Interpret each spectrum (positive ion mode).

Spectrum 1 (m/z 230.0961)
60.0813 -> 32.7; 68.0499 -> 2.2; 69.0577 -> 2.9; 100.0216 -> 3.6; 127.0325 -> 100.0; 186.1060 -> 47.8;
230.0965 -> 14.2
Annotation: Ergothioneine, C9H15N3O2S, [M+H]+, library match (level 2). SMILES C[N+](C)(C)C(Cc1c[nH]c(=S)[nH]1)C(=O)[O-]. tR 230 s.
Peak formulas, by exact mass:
  60.0813 C3H10N+ protonated trimethylamine
  68.0499 C4H6N+ (loss of C5H10N2O2S)
  100.0216 C4H6NS+ (loss of C5H10N2O2)
  127.0325 C5H7N2S+ (loss of C4H9NO2)
  186.1060 C8H16N3S+ (loss of CO2)
  230.0965 precursor

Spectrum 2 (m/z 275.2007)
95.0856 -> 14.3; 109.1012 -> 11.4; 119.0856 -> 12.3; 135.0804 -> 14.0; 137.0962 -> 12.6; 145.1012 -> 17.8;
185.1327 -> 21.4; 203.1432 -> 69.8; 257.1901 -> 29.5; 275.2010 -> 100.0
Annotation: Composition C18H27O2+; not identified further. tR 230 s.
Peak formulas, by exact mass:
  95.0856 C7H11+ (loss of C11H16O2)
  109.1012 C8H13+ (loss of C10H14O2)
  119.0856 C9H11+ (loss of C9H16O2)
  135.0804 C9H11O+ (loss of C9H16O)
  137.0962 C9H13O+ (loss of C9H14O)
  185.1327 C14H17+ (loss of C4H10O2)
  203.1432 C14H19O+ (loss of C4H8O)
  257.1901 C18H25O+ (loss of H2O)
  275.2010 precursor

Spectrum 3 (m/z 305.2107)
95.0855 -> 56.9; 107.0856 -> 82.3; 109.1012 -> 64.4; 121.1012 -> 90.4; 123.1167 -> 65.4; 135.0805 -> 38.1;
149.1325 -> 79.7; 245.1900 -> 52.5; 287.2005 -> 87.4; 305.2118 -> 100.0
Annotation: Composition C19H29O3+; not identified further. tR 231 s.
Peak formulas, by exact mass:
  95.0855 C7H11+
  107.0856 C8H11+ (loss of C11H18O3)
  109.1012 C8H13+ (loss of C11H16O3)
  135.0805 C9H11O+ (loss of C10H18O2)
  149.1325 C11H17+ (loss of C8H12O3)
  245.1900 C17H25O+ (loss of C2H4O2)
  287.2005 C19H27O2+ (loss of H2O)
  305.2118 precursor

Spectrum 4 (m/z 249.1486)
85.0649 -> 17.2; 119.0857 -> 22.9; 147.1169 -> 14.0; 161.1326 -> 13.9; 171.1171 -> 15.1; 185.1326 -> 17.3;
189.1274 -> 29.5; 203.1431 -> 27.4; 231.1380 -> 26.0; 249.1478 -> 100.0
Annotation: Composition C15H21O3+; not identified further. Likely class: Prenol lipids. tR 233 s.
Peak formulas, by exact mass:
  85.0649 C5H9O+ (loss of C10H12O2)
  119.0857 C9H11+ (loss of C6H10O3)
  171.1171 C13H15+ (loss of C2H6O3)
  185.1326 C14H17+ (loss of CH2O2 + H2O)
  189.1274 C13H17O+ (loss of C2H4O2)
  203.1431 C14H19O+ (loss of CH2O2)
  231.1380 C15H19O2+ (loss of H2O)
  249.1478 precursor

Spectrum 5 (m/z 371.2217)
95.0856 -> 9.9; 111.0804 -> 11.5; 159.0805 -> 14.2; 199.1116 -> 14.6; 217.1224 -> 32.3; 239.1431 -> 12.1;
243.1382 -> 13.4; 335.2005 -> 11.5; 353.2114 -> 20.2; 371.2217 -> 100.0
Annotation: Composition C23H31O4+; not identified further. tR 234 s.
Peak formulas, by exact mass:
  95.0856 C7H11+
  111.0804 C7H11O+
  159.0805 C11H11O+
  199.1116 C14H15O+ (loss of C9H16O3)
  217.1224 C14H17O2+ (loss of C9H14O2)
  239.1431 C17H19O+ (loss of C6H12O3)
  243.1382 C16H19O2+ (loss of C7H12O2)
  335.2005 C23H27O2+ (loss of 2 H2O)
  353.2114 C23H29O3+ (loss of H2O)
  371.2217 precursor

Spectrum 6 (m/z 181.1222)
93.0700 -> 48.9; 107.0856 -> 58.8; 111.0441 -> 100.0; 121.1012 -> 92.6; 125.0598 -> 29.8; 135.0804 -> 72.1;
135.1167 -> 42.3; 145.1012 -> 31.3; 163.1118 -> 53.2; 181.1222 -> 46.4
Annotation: Composition C11H17O2+; not identified further. tR 235 s.
Peak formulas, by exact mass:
  93.0700 C7H9+ (loss of C4H8O2)
  107.0856 C8H11+ (loss of C3H6O2)
  111.0441 C6H7O2+ (loss of C5H10)
  125.0598 C7H9O2+ (loss of C4H8)
  135.0804 C9H11O+ (loss of C2H6O)
  163.1118 C11H15O+ (loss of H2O)
  181.1222 precursor

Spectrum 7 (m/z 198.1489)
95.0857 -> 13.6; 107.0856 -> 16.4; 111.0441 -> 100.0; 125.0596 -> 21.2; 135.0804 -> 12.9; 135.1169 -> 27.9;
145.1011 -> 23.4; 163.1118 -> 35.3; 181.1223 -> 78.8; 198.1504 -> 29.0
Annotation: Composition C11H20NO2+; not identified further. tR 235 s.
Peak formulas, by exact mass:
  95.0857 C7H11+ (loss of C4H9NO2)
  107.0856 C8H11+ (loss of C3H9NO2)
  111.0441 C6H7O2+ (loss of C5H13N)
  125.0596 C7H9O2+ (loss of C4H11N)
  135.0804 C9H11O+ (loss of C2H9NO)
  163.1118 C11H15O+ (loss of H2O + NH3)
  181.1223 C11H17O2+ (loss of NH3)
  198.1504 precursor

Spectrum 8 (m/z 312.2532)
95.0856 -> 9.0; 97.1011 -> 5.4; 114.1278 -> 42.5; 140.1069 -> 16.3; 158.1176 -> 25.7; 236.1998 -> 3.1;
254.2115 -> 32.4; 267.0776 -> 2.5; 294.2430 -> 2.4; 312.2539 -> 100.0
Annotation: Composition C18H34NO3+; not identified further. tR 237 s.
Peak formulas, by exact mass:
  95.0856 C7H11+
  97.1011 C7H13+
  114.1278 C7H16N+ (loss of C11H18O3)
  140.1069 C8H14NO+ (loss of C10H20O2)
  158.1176 C8H16NO2+ (loss of C10H18O)
  254.2115 C15H28NO2+ (loss of C3H6O)
  294.2430 C18H32NO2+ (loss of H2O)
  312.2539 precursor

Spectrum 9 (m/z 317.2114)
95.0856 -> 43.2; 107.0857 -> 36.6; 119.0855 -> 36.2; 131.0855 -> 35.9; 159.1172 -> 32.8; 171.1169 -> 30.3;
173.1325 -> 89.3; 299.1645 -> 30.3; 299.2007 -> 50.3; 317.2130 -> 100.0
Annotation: Composition C20H29O3+; not identified further. tR 238 s.
Peak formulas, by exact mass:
  95.0856 C7H11+
  107.0857 C8H11+
  119.0855 C9H11+ (loss of C11H18O3)
  131.0855 C10H11+ (loss of C10H18O3)
  171.1169 C13H15+ (loss of C7H14O3)
  299.2007 C20H27O2+ (loss of H2O)
  317.2130 precursor

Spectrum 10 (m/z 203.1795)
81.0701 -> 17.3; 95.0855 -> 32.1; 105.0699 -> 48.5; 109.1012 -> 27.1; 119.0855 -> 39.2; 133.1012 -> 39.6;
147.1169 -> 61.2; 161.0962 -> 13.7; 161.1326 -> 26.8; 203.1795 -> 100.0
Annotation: Composition C15H23+; not identified further. tR 240 s.
Peak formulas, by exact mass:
  81.0701 C6H9+ (loss of C9H14)
  95.0855 C7H11+ (loss of C8H12)
  105.0699 C8H9+ (loss of C7H14)
  109.1012 C8H13+ (loss of C7H10)
  119.0855 C9H11+ (loss of C6H12)
  203.1795 precursor

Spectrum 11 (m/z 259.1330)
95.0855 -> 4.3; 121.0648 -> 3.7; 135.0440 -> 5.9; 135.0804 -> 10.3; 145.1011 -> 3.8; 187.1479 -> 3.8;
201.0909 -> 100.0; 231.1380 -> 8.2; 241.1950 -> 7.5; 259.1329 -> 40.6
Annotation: Composition C16H19O3+; not identified further. tR 241 s.
Peak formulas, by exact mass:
  95.0855 C7H11+ (loss of C9H8O3)
  135.0440 C8H7O2+ (loss of C8H12O)
  135.0804 C9H11O+ (loss of C7H8O2)
  201.0909 C13H13O2+ (loss of C3H6O)
  231.1380 C15H19O2+ (loss of CO)
  259.1329 precursor

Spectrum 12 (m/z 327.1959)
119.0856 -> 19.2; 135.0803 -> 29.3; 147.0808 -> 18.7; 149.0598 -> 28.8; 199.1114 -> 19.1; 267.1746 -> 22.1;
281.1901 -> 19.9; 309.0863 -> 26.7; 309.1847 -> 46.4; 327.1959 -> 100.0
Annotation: Composition C21H27O3+; not identified further. tR 244 s.
Peak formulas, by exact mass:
  119.0856 C9H11+
  135.0803 C9H11O+ (loss of C12H16O2)
  147.0808 C10H11O+ (loss of C11H16O2)
  149.0598 C9H9O2+ (loss of C12H18O)
  199.1114 C14H15O+ (loss of C7H12O2)
  267.1746 C19H23O+ (loss of C2H4O2)
  281.1901 C20H25O+ (loss of CH2O2)
  309.1847 C21H25O2+ (loss of H2O)
  327.1959 precursor

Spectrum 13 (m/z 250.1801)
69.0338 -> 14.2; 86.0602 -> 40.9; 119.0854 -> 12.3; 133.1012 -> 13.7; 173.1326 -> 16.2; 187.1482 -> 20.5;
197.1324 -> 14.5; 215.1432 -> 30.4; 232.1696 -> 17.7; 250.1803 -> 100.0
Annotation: Composition C15H24NO2+; not identified further. tR 245 s.
Peak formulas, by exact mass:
  69.0338 C4H5O+ (loss of C11H19NO)
  86.0602 C4H8NO+ (loss of C11H16O)
  119.0854 C9H11+ (loss of C6H13NO2)
  187.1482 C14H19+ (loss of CH5NO2)
  197.1324 C15H17+ (loss of 2 H2O + NH3)
  215.1432 C15H19O+ (loss of H2O + NH3)
  232.1696 C15H22NO+ (loss of H2O)
  250.1803 precursor

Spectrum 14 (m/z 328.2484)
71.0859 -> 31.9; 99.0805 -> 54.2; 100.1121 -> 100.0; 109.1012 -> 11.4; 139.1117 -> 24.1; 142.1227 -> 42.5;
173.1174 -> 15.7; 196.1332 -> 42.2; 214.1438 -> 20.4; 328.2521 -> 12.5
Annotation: Composition C18H34NO4+; not identified further. tR 245 s.
Peak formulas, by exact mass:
  71.0859 C5H11+
  99.0805 C6H11O+
  100.1121 C6H14N+
  109.1012 C8H13+
  139.1117 C9H15O+ (loss of C9H19NO3)
  142.1227 C8H16NO+ (loss of C10H18O3)
  196.1332 C11H18NO2+ (loss of C7H16O2)
  214.1438 C11H20NO3+ (loss of C7H14O)
  328.2521 precursor

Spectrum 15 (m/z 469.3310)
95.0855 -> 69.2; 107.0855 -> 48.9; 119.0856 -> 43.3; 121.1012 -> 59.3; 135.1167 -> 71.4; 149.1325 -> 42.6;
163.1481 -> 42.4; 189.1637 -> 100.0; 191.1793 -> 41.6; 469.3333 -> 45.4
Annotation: Composition C30H45O4+; not identified further. Likely class: Prenol lipids. Possibly formed in the source. tR 246 s.
Peak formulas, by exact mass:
  95.0855 C7H11+
  107.0855 C8H11+
  119.0856 C9H11+
  149.1325 C11H17+
  163.1481 C12H19+
  189.1637 C14H21+
  191.1793 C14H23+
  469.3333 precursor

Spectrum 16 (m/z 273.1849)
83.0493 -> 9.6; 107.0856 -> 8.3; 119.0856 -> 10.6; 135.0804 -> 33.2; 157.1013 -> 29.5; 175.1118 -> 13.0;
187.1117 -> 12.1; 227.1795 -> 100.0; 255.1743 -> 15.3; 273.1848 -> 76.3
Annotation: Composition C18H25O2+; not identified further. tR 248 s.
Peak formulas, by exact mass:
  83.0493 C5H7O+ (loss of C13H18O)
  107.0856 C8H11+ (loss of C10H14O2)
  119.0856 C9H11+ (loss of C9H14O2)
  135.0804 C9H11O+ (loss of C9H14O)
  157.1013 C12H13+ (loss of C6H12O2)
  175.1118 C12H15O+ (loss of C6H10O)
  187.1117 C13H15O+ (loss of C5H10O)
  227.1795 C17H23+ (loss of CH2O2)
  255.1743 C18H23O+ (loss of H2O)
  273.1848 precursor

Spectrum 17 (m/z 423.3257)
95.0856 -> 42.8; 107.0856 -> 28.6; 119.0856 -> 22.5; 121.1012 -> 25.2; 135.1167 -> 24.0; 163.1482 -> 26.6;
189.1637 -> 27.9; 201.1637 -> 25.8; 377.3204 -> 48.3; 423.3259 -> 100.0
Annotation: Composition C29H43O2+; not identified further. tR 248 s.
Peak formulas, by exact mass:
  95.0856 C7H11+
  107.0856 C8H11+
  119.0856 C9H11+
  163.1482 C12H19+
  189.1637 C14H21+
  201.1637 C15H21+
  377.3204 C28H41+ (loss of CH2O2)
  423.3259 precursor

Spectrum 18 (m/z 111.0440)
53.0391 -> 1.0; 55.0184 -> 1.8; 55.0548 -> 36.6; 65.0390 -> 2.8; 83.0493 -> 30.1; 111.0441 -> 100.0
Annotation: Composition C6H7O2+; not identified further. tR 248 s.
Peak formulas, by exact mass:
  55.0184 C3H3O+ (loss of C3H4O)
  55.0548 C4H7+ (loss of C2O2)
  65.0390 C5H5+ (loss of CH2O2)
  83.0493 C5H7O+ (loss of CO)
  111.0441 precursor

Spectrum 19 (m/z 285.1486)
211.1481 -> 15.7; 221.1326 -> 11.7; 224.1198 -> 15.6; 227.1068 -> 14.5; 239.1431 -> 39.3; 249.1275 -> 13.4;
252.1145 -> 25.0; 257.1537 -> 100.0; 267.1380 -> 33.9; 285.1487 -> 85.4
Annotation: Composition C18H21O3+; not identified further. tR 250 s.
Peak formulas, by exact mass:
  211.1481 C16H19+ (loss of C2H2O3)
  221.1326 C17H17+ (loss of CH2O2 + H2O)
  224.1198 C16H16O+•
  227.1068 C15H15O2+ (loss of C3H6O)
  239.1431 C17H19O+ (loss of CH2O2)
  249.1275 C18H17O+ (loss of 2 H2O)
  252.1145 C17H16O2+•
  257.1537 C17H21O2+ (loss of CO)
  267.1380 C18H19O2+ (loss of H2O)
  285.1487 precursor

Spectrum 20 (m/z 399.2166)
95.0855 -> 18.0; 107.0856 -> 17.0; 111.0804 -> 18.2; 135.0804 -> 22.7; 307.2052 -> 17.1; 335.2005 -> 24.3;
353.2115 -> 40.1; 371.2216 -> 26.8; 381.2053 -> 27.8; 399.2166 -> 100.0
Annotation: Composition C24H31O5+; not identified further. tR 251 s.
Peak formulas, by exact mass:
  95.0855 C7H11+
  107.0856 C8H11+
  111.0804 C7H11O+
  135.0804 C9H11O+
  307.2052 C22H27O+ (loss of C2H4O4)
  335.2005 C23H27O2+ (loss of CH2O2 + H2O)
  353.2115 C23H29O3+ (loss of CH2O2)
  371.2216 C23H31O4+ (loss of CO)
  381.2053 C24H29O4+ (loss of H2O)
  399.2166 precursor

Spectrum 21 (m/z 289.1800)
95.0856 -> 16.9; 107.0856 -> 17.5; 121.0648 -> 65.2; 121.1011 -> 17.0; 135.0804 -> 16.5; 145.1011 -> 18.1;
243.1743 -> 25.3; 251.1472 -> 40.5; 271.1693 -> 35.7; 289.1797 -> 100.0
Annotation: Composition C18H25O3+; not identified further. tR 252 s.
Peak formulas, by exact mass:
  95.0856 C7H11+ (loss of C11H14O3)
  107.0856 C8H11+ (loss of C10H14O3)
  121.0648 C8H9O+ (loss of C10H16O2)
  135.0804 C9H11O+ (loss of C9H14O2)
  243.1743 C17H23O+ (loss of CH2O2)
  271.1693 C18H23O2+ (loss of H2O)
  289.1797 precursor

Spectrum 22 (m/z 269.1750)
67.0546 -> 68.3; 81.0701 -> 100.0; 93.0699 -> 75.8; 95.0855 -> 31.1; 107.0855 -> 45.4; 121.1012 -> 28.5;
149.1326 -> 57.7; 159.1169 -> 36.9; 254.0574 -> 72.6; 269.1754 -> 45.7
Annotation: Composition C15H25O4+; not identified further. tR 252 s.
Peak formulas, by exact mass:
  67.0546 C5H7+
  81.0701 C6H9+ (loss of C9H16O4)
  93.0699 C7H9+ (loss of C8H16O4)
  95.0855 C7H11+ (loss of C8H14O4)
  107.0855 C8H11+ (loss of C7H14O4)
  149.1326 C11H17+ (loss of C4H8O4)
  269.1754 precursor

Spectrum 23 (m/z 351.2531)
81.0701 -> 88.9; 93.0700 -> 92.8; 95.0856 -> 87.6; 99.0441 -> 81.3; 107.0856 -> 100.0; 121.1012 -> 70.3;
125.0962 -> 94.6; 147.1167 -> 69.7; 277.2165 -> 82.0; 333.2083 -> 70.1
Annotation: Tentative composition C21H35O4+. tR 253 s.
Peak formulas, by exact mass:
  81.0701 C6H9+
  93.0700 C7H9+
  95.0856 C7H11+
  99.0441 C5H7O2+
  107.0856 C8H11+
  125.0962 C8H13O+
  277.2165 C18H29O2+ (loss of C3H6O2)

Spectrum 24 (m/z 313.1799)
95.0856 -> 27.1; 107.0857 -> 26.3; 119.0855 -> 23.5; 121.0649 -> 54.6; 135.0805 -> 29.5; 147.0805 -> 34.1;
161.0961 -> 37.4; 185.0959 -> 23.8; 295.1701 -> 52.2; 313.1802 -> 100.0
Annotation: Composition C20H25O3+; not identified further. tR 255 s.
Peak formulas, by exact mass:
  95.0856 C7H11+
  107.0857 C8H11+
  119.0855 C9H11+ (loss of C11H14O3)
  121.0649 C8H9O+ (loss of C12H16O2)
  135.0805 C9H11O+ (loss of C11H14O2)
  147.0805 C10H11O+ (loss of C10H14O2)
  161.0961 C11H13O+ (loss of C9H12O2)
  185.0959 C13H13O+ (loss of C7H12O2)
  295.1701 C20H23O2+ (loss of H2O)
  313.1802 precursor

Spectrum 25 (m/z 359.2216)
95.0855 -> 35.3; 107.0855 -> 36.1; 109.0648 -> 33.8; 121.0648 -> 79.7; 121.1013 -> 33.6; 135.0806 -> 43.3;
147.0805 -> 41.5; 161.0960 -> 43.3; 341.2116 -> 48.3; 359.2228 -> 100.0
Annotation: Composition C22H31O4+; not identified further. tR 255 s.
Peak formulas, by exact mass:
  95.0855 C7H11+
  107.0855 C8H11+
  109.0648 C7H9O+
  121.0648 C8H9O+
  135.0806 C9H11O+
  147.0805 C10H11O+
  161.0960 C11H13O+ (loss of C11H18O3)
  341.2116 C22H29O3+ (loss of H2O)
  359.2228 precursor
Ranked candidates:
  Canrenoic acid, CC12CCC(=O)C=C1C=CC1C2CCC2(C)C1CCC2(O)CCC(=O)O as [M+H]+ 0.17
  Endecaphyllacin a, CC1(C)C(=O)C(O)CC2C1=CCC1C2(C)C(=O)CC2(C)CC(=O)CC12C as [M+H]+ 0.06
  irciformonin B, CC(=CC(O)CC(C)=CCCc1ccoc1)CCC(O)C1(C)CCC(=O)O1 as [M+H-H2O]+ 0.04
  something else 0.73

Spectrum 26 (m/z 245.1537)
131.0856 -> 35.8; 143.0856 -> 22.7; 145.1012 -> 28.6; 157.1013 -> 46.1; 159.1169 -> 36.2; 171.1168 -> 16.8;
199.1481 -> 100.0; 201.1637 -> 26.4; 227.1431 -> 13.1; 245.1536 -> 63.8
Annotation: Composition C16H21O2+; not identified further. tR 256 s.
Peak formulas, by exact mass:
  131.0856 C10H11+ (loss of C6H10O2)
  143.0856 C11H11+ (loss of C5H10O2)
  157.1013 C12H13+ (loss of C4H8O2)
  171.1168 C13H15+ (loss of C3H6O2)
  199.1481 C15H19+ (loss of CH2O2)
  201.1637 C15H21+ (loss of CO2)
  227.1431 C16H19O+ (loss of H2O)
  245.1536 precursor

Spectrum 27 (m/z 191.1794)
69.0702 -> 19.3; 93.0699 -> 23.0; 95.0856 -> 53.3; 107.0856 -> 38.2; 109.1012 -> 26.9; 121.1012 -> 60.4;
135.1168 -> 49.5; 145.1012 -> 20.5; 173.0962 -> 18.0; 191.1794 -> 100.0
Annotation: Composition C14H23+; not identified further. tR 257 s.
Peak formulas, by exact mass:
  69.0702 C5H9+ (loss of C9H14)
  93.0699 C7H9+ (loss of C7H14)
  95.0856 C7H11+ (loss of C7H12)
  107.0856 C8H11+ (loss of C6H12)
  109.1012 C8H13+ (loss of C6H10)
  191.1794 precursor

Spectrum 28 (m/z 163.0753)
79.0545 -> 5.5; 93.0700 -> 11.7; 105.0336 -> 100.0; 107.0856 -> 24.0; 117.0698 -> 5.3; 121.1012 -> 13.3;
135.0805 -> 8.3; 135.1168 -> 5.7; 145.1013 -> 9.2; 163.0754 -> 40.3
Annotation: Composition C10H11O2+; not identified further. tR 257 s.
Peak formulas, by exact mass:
  79.0545 C6H7+ (loss of C4H4O2)
  93.0700 C7H9+ (loss of C3H2O2)
  105.0336 C7H5O+ (loss of C3H6O)
  107.0856 C8H11+ (loss of C2O2)
  117.0698 C9H9+ (loss of CH2O2)
  135.0805 C9H11O+ (loss of CO)
  163.0754 precursor

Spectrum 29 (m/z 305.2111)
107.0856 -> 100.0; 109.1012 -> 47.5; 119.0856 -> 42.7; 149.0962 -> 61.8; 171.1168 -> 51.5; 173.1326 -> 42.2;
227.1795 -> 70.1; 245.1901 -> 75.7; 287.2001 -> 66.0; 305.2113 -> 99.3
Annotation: Composition C19H29O3+; not identified further. tR 259 s.
Peak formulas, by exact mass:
  107.0856 C8H11+ (loss of C11H18O3)
  109.1012 C8H13+ (loss of C11H16O3)
  119.0856 C9H11+ (loss of C10H18O3)
  149.0962 C10H13O+ (loss of C9H16O2)
  171.1168 C13H15+ (loss of C6H14O3)
  227.1795 C17H23+ (loss of C2H6O3)
  245.1901 C17H25O+ (loss of C2H4O2)
  287.2001 C19H27O2+ (loss of H2O)
  305.2113 precursor

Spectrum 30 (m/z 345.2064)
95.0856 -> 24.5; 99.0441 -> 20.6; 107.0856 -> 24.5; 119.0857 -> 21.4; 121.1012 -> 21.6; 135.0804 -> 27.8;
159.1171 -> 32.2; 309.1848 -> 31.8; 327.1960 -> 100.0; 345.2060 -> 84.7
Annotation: Composition C21H29O4+; not identified further. tR 260 s.
Peak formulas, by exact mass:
  95.0856 C7H11+
  99.0441 C5H7O2+
  107.0856 C8H11+
  119.0857 C9H11+
  135.0804 C9H11O+
  309.1848 C21H25O2+ (loss of 2 H2O)
  327.1960 C21H27O3+ (loss of H2O)
  345.2060 precursor
Ranked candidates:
  17,21-dihydroxy-5beta-pregnane-3,11,20-trione, CC12CCC(=O)CC1CCC1C2C(=O)CC2(C)C1CCC2(O)C(=O)CO as [M+H-H2O]+ 0.06
  CC1=C2C(O)C(=O)OC3CC4C(C)(C)C(=O)C=CC4(C)C(CC1)C23C as [M+H]+ 0.05
  something else 0.89

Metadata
Source given for the study: environmental samples
Instrument: Q Exactive
Study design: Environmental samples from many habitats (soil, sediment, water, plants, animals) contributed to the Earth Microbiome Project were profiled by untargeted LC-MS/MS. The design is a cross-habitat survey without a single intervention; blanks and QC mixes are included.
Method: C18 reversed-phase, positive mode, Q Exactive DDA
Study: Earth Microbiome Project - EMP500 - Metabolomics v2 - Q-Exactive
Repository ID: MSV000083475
